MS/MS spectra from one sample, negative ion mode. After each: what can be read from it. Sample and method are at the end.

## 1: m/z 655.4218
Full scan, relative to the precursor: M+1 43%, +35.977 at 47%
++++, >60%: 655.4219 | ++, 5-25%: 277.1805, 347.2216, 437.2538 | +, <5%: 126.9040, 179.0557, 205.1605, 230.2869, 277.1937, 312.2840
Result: Fragments: 437.2538 C24H37O7-, 347.2216 C21H31O4-, 277.1805 C17H25O3-. Ion C39H59O8-, likely [M-H]- of C39H60O8; structure open. RT 550 s.
Ranked candidates for C39H60O8 [M-H]-: CC(C)(C)c1cc(CCC(=O)OCC(CO)(CO)COC(=O)CCc2cc(C(C)(C)C)c(O)c(C(C)(C)C)c2)cc(C(C)(C)C)c1O (58%); something else (42%)

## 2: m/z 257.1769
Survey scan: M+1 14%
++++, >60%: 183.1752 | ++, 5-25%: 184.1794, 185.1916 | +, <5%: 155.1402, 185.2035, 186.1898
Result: Main product ions: 185.1916 C12H25O-, 183.1752 C12H23O-. Composition C14H25O4-; not identified further. RT 396 s.

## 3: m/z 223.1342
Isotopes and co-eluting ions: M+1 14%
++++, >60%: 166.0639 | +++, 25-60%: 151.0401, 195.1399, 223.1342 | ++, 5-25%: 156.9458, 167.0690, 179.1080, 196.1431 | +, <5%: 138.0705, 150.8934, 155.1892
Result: Ion C13H19O3-, likely [M-H]- of C13H20O3; structure open. RT 388 s.

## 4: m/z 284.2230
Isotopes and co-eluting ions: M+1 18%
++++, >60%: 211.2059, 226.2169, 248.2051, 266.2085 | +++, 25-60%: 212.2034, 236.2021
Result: Composition C16H30NO3-; not identified further. RT 454 s.
Ranked candidates for C16H31NO3 [M-H]-: 3-(2-oxotridecylamino)propanoic acid, CCCCCCCCCCCC(=O)CNCCC(=O)O (13%); Cer d14:1/2:0, CCCCCCCCCC=CC(O)C(CO)N=C(C)O (8%); 4-(dodecylamino)-4-oxobutanoic acid, CCCCCCCCCCCCNC(=O)CCC(=O)O (6%); 6-decanamidohexanoic acid, CCCCCCCCCC(=O)NCCCCCC(=O)O (5%); something else (68%)

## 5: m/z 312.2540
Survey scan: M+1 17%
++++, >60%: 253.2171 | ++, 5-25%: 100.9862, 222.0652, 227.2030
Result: Composition C18H34NO3-; not identified further. RT 499 s.
Ranked candidates for C18H35NO3 [M-H]-: N-palmitoylglycine, CCCCCCCCCCCCCCCC(=O)NCC(=O)O (34%); something else (66%)

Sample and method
Organism: Asparagopsis taxiformis
Mass spectrometer: Bruker timsTOF
Preparation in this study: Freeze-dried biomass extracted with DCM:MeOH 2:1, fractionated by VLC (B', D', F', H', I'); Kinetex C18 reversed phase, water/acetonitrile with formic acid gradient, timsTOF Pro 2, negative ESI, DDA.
Sample metadata: sampling year: 2021; material: gametophyte thalli; time: Winter; fractiontype: F'
Study: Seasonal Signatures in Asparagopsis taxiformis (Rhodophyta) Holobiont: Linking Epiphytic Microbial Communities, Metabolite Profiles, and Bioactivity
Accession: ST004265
